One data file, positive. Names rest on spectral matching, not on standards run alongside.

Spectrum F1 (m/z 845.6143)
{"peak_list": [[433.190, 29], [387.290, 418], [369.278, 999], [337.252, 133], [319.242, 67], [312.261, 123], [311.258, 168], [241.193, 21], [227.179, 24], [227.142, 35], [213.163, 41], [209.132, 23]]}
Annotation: Composition C50H85O10+; not identified further. Likely class: Steroids and steroid derivatives. Confidence 1.00. Retention 9.6 min.
Peaks:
  387.290 C25H39O3+
  369.278 C25H37O2+
  337.252 C24H33O+
  319.242 C24H31+
  311.258 C19H35O3+
  213.163 C16H21+
Chance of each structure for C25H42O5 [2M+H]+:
  Cholic Acid, Methyl Ester, COC(=O)CCC(C)C1CCC2C3C(O)CC4CC(O)CCC4(C)C3CC(O)C12C 0.30
  none of these 0.70

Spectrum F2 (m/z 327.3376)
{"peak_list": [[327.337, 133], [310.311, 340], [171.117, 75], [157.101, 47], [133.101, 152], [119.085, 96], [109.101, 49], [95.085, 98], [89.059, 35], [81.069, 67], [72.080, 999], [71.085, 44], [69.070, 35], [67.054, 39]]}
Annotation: Likely formula C20H42N2O ([M+H]+, ion C20H43N2O+). Likely class: Fatty Acyls. Confidence 0.99. Retention 9.5 min.
Peaks:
  327.337 C20H43N2O+ (precursor)
  310.311 C20H40NO+ loss of NH3
  133.101 C10H13+ loss of C10H30N2O
  119.085 C9H11+
  109.101 C8H13+
  95.085 C7H11+
  81.069 C6H9+
  72.080 C4H10N+
  71.085 C5H11+
Chance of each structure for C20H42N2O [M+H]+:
  palmitoylputrescine, CCCCCCCCCCCCCCCC(=O)NCCCCN 0.13
  none of these 0.87

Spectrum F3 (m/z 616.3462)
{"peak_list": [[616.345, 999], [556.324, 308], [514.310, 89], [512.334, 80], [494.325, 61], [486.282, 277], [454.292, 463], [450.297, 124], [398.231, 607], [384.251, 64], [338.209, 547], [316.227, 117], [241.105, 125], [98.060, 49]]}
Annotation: Composition C32H51NNaO9+; not identified further. This ion alone may not settle the call. Confidence 0.95. Retention 9.4 min.
Peaks:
  616.345 C32H51NNaO9+ (precursor)
  556.324 C30H47NNaO7+ loss of C2H4O2
  512.334 C29H47NNaO5+ loss of C3H4O4
  494.325 C29H45NNaO4+ loss of C3H6O5
  486.282 C26H41NNaO6+ loss of C6H10O3
  454.292 C26H41NNaO4+ loss of C6H10O5
  450.297 C27H41NNaO3+ loss of C5H10O6
  398.231 C22H33NNaO4+
  384.251 C22H35NNaO3+
  338.209 C20H29NNaO2+
  316.227 C20H30NO2+
  241.105 C10H18NaO5+
  98.060 C5H8NO+

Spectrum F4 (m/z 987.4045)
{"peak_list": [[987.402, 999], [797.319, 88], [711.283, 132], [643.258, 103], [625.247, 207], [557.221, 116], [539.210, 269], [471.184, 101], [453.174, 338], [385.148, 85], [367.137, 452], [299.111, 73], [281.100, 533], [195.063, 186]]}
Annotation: Likely formula C44H68O23 ([M+Na]+, ion C44H68NaO23+). Likely class: Carboxylic acids and derivatives. Confidence 0.97. Retention 9.5 min.
Peaks:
  987.402 C44H68NaO23+ (precursor)
  797.319 C36H54NaO18+ loss of C8H14O5
  711.283 C32H48NaO16+
  557.221 C24H38NaO13+
  471.184 C20H32NaO11+
  453.174 C20H30NaO10+
  385.148 C16H26NaO9+
  367.137 C16H24NaO8+
  299.111 C12H20NaO7+
  281.100 C12H18NaO6+
  195.063 C8H12NaO4+
Chance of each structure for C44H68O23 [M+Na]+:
  CC(O)CC(=O)OC(C)CC(=O)OC(C)CC(=O)OC(C)CC(=O)OC(C)CC(=O)OC(C)CC(=O)OC(C)CC(=O)OC(C)CC(=O)OC(C)CC(=O)OC(C)CC(=O)OC(C)CC(=O)O (in silico) 0.20
  none of these 0.80

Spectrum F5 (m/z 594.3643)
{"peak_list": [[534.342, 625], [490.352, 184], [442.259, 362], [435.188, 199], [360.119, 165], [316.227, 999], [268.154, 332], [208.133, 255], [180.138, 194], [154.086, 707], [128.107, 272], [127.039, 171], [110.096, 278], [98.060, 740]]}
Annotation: Composition C32H52NO9+; not identified further. Confidence 0.97. Retention 9.4 min.
Peaks:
  534.342 C30H48NO7+ loss of C2H4O2
  490.352 C29H48NO5+ loss of C3H4O4
  435.188 C22H29NO8+•
  316.227 C20H30NO2+
  268.154 C14H22NO4+
  208.133 C12H18NO2+
  180.138 C11H18NO+
  154.086 C8H12NO2+
  128.107 C7H14NO+
  127.039 C6H7O3+
  110.096 C7H12N+
  98.060 C5H8NO+

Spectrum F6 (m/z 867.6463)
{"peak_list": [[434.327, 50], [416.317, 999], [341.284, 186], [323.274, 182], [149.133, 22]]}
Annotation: Composition C52H87N2O8+; not identified further. Confidence 1.00. Retention 9.6 min.
Peaks:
  434.327 C26H44NO4+
  416.317 C26H42NO3+
  341.284 C24H37O+
  323.274 C24H35+

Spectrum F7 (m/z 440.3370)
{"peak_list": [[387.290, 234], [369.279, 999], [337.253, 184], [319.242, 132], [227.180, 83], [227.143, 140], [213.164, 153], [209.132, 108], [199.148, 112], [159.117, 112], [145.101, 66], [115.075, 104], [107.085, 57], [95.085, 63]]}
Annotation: [M+NH4]+ of C25H42O5. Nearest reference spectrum Cholic Acid, Methyl Ester, COC(=O)CCC(C)C1CCC2C3C(O)CC4CC(O)CCC4(C)C3CC(O)C12C; the fit is partial, so an isomer is as likely. Retention 9.6 min.
Peaks:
  387.290 C25H39O3+ loss of 2 H2O + NH3
  369.279 C25H37O2+ loss of H9NO3
  337.253 C24H33O+ loss of CH13NO4
  213.164 C16H21+
  209.132 C16H17+
  199.148 C15H19+
  159.117 C12H15+
  115.075 C6H11O2+

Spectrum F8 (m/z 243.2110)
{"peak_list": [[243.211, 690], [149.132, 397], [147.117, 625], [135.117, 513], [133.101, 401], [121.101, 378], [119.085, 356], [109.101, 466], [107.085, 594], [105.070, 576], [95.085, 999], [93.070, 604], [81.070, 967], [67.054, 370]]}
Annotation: Composition C18H27+; not identified further. Confidence 1.00. Retention 9.4 min.
Peaks:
  243.211 C18H27+ (precursor)
  149.132 C11H17+ loss of C7H10
  147.117 C11H15+ loss of C7H12
  135.117 C10H15+ loss of C8H12
  133.101 C10H13+ loss of C8H14
  121.101 C9H13+ loss of C9H14
  119.085 C9H11+ loss of C9H16
  109.101 C8H13+ loss of C10H14
  107.085 C8H11+ loss of C10H16
  105.070 C8H9+ loss of C10H18
  95.085 C7H11+ loss of C11H16
  93.070 C7H9+ loss of C11H18
  81.070 C6H9+ loss of C12H18
  67.054 C5H7+ loss of C13H20

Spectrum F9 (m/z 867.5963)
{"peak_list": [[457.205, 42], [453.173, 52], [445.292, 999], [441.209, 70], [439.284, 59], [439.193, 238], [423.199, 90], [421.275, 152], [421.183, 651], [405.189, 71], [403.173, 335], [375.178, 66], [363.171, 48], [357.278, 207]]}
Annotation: Composition C50H84NaO10+; not identified further. This ion alone may not settle the call. Confidence 0.98. Retention 9.6 min.
Peaks:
  453.173 C20H30NaO10+
  445.292 C25H42NaO5+
  441.209 C20H34NaO9+
  439.284 C28H39O4+
  439.193 C20H32NaO9+
  423.199 C20H32NaO8+
  421.275 C28H37O3+
  421.183 C20H30NaO8+
  405.189 C20H30NaO7+
  403.173 C20H28NaO7+
  375.178 C19H28NaO6+
  357.278 C24H37O2+

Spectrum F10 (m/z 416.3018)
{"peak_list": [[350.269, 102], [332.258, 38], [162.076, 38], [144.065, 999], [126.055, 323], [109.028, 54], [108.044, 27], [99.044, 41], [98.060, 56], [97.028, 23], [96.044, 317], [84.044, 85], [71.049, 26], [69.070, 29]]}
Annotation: Ion formula probably C22H42NO6+. Confidence 0.66. Retention 9.4 min.
Peaks:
  350.269 C21H36NO3+ loss of CH6O3
  144.065 C6H10NO3+
  126.055 C6H8NO2+
  109.028 C6H5O2+
  99.044 C5H7O2+
  98.060 C5H8NO+
  96.044 C5H6NO+
  84.044 C4H6NO+

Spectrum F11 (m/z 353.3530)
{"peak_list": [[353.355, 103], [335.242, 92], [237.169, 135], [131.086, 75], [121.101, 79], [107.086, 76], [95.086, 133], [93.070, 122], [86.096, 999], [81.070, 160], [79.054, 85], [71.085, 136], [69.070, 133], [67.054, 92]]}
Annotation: Ion formula probably C22H45N2O+. This ion alone may not settle the call. Confidence 0.78. Retention 9.5 min.
Peaks:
  353.355 C22H45N2O+ (precursor)
  131.086 C10H11+
  121.101 C9H13+
  107.086 C8H11+
  95.086 C7H11+
  93.070 C7H9+
  86.096 C5H12N+
  81.070 C6H9+
  79.054 C6H7+
  71.085 C5H11+
  69.070 C5H9+
  67.054 C5H7+

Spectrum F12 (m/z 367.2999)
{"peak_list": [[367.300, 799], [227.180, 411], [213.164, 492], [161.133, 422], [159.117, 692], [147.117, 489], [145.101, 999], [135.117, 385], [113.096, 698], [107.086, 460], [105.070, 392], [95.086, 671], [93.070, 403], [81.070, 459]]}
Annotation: Formula only (level 4): ion C26H39O+; adduct uncertain. Retention 9.7 min.
Peaks:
  367.300 C26H39O+ (precursor)
  227.180 C17H23+ loss of C9H16O
  213.164 C16H21+ loss of C10H18O
  161.133 C12H17+
  159.117 C12H15+
  147.117 C11H15+
  145.101 C11H13+
  135.117 C10H15+
  113.096 C7H13O+
  107.086 C8H11+
  105.070 C8H9+
  95.086 C7H11+
  93.070 C7H9+
  81.070 C6H9+

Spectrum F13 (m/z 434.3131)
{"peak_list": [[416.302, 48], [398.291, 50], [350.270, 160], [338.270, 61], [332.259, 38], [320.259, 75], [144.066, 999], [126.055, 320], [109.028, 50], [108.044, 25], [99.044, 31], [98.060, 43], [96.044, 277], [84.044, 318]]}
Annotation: Likely formula C22H43NO7 ([M+H]+, ion C22H44NO7+). Likely class: Organooxygen compounds. Confidence 0.99. Retention 9.6 min.
Peaks:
  416.302 C22H42NO6+ loss of H2O
  398.291 C22H40NO5+ loss of 2 H2O
  350.270 C21H36NO3+ loss of CH8O4
  338.270 C20H36NO3+ loss of C2H8O4
  320.259 C20H34NO2+ loss of C2H10O5
  144.066 C6H10NO3+
  126.055 C6H8NO2+
  109.028 C6H5O2+
  98.060 C5H8NO+
  96.044 C5H6NO+
  84.044 C4H6NO+
Chance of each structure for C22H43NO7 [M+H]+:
  CCCCCCCCCCCCCC(O)CC(=O)NC1C(O)OC(CO)C(O)C1O (in silico) 0.08
  CCCCCCCCCCCCCC(O)CC(=O)NC(C=O)C(O)C(O)C(O)CO (in silico) 0.07
  none of these 0.85

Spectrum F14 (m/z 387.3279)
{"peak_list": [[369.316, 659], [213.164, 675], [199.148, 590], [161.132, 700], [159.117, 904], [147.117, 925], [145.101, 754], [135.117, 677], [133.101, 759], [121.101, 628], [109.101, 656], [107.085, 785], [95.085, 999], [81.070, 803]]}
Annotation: Composition C26H43O2+; not identified further. Likely class: Steroids and steroid derivatives. Confidence 0.99. Retention 9.5 min.
Peaks:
  369.316 C26H41O+ loss of H2O
  213.164 C16H21+ loss of C10H22O2
  199.148 C15H19+ loss of C11H24O2
  161.132 C12H17+
  159.117 C12H15+
  147.117 C11H15+
  145.101 C11H13+
  135.117 C10H15+
  133.101 C10H13+
  121.101 C9H13+
  109.101 C8H13+
  107.085 C8H11+
  95.085 C7H11+
  81.070 C6H9+

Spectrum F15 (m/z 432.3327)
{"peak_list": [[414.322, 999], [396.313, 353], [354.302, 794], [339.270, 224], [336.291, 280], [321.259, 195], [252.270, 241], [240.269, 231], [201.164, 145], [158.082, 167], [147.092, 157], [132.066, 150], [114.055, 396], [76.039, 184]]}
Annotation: Ion formula probably C23H46NO6+. Confidence 0.63. Retention 9.4 min.
Peaks:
  414.322 C23H44NO5+ loss of H2O
  354.302 C21H40NO3+ loss of C2H6O3
  252.270 C17H34N+ loss of C6H12O6
  240.269 C16H34N+ loss of C7H12O6
  201.164 C15H21+
  158.082 C7H12NO3+
  132.066 C5H10NO3+
  114.055 C5H8NO2+
  76.039 C2H6NO2+

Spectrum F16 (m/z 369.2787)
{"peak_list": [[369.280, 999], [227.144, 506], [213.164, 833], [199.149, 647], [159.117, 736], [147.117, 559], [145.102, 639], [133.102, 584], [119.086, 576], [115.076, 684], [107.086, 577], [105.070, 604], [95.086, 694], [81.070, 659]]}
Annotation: Composition C25H37O2+; not identified further. Likely class: Steroids and steroid derivatives. Confidence 1.00. Retention 9.6 min.
Peaks:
  369.280 C25H37O2+ (precursor)
  227.144 C16H19O+ loss of C9H18O
  213.164 C16H21+ loss of C9H16O2
  199.149 C15H19+ loss of C10H18O2
  159.117 C12H15+
  147.117 C11H15+
  145.102 C11H13+
  133.102 C10H13+
  119.086 C9H11+
  115.076 C6H11O2+
  107.086 C8H11+
  105.070 C8H9+
  95.086 C7H11+
  81.070 C6H9+

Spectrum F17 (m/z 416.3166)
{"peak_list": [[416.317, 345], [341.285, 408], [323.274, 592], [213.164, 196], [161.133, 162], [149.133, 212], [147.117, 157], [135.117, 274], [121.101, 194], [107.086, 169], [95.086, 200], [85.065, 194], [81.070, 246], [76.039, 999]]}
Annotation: Composition C26H42NO3+; not identified further. Likely class: Steroids and steroid derivatives. Confidence 1.00. Retention 9.6 min.
Peaks:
  416.317 C26H42NO3+ (precursor)
  341.285 C24H37O+ loss of C2H5NO2
  323.274 C24H35+ loss of C2H7NO3
  213.164 C16H21+
  161.133 C12H17+
  149.133 C11H17+
  147.117 C11H15+
  135.117 C10H15+
  121.101 C9H13+
  107.086 C8H11+
  95.086 C7H11+
  85.065 C5H9O+
  81.070 C6H9+
  76.039 C2H6NO2+

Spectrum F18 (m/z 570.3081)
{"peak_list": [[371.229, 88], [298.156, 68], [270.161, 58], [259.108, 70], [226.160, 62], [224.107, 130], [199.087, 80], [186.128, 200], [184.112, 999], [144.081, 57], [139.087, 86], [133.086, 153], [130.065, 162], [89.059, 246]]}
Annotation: Likely formula C33H39N5O4 ([M+H]+, ion C33H40N5O4+). Likely class: Carboxylic acids and derivatives. Confidence 0.97. Retention 9.5 min.
Peaks:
  298.156 C17H20N3O2+
  270.161 C16H20N3O+
  259.108 C14H15N2O3+
  226.160 C16H20N+
  224.107 C15H14NO+
  199.087 C12H11N2O+
  186.128 C13H16N+
  184.112 C13H14N+
  144.081 C10H10N+
  139.087 C7H11N2O+
  130.065 C9H8N+

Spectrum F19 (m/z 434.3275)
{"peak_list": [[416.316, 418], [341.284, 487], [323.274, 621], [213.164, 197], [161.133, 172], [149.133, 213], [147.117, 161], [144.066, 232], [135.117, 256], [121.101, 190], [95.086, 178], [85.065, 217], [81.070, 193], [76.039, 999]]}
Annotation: Putatively Glycolithocholic acid (C26H43NO4, [M+H]+): CC(CCC(=O)NCC(=O)O)C1CCC2C3CCC4CC(O)CCC4(C)C3CCC12C. Class: Steroids and steroid derivatives. Retention 9.6 min.
Peaks:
  416.316 C26H42NO3+ loss of H2O
  341.284 C24H37O+ loss of C2H7NO3
  323.274 C24H35+ loss of C2H9NO4
  213.164 C16H21+
  161.133 C12H17+
  149.133 C11H17+
  147.117 C11H15+
  135.117 C10H15+
  121.101 C9H13+
  95.086 C7H11+
  85.065 C5H9O+
  81.070 C6H9+
  76.039 C2H6NO2+

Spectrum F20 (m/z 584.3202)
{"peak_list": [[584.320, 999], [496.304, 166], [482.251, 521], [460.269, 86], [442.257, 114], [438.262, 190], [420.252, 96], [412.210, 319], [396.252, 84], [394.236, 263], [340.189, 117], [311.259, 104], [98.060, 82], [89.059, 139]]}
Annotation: Likely formula C31H47NO8 ([M+Na]+, ion C31H47NNaO8+). Confidence 0.98. Retention 9.6 min.
Peaks:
  584.320 C31H47NNaO8+ (precursor)
  496.304 C28H43NNaO5+ loss of C3H4O3
  482.251 C26H37NNaO6+ loss of C5H10O2
  442.257 C24H37NNaO5+ loss of C7H10O3
  438.262 C25H37NNaO4+ loss of C6H10O4
  420.252 C25H35NNaO3+ loss of C6H12O5
  412.210 C22H31NNaO5+ loss of C9H16O3
  394.236 C23H33NNaO3+ loss of C8H14O5
  340.189 C19H27NNaO3+
  311.259 C19H35O3+
  98.060 C5H8NO+

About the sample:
Source: Burkholderia
MS platform: Orbitrap ID-X
Study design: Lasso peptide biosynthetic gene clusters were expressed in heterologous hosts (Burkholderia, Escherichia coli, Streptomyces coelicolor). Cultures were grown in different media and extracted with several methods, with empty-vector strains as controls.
Run details: extract: butanol; method: Orbitrap ID-X LC-MS/MS; medium: 2S4G
Title: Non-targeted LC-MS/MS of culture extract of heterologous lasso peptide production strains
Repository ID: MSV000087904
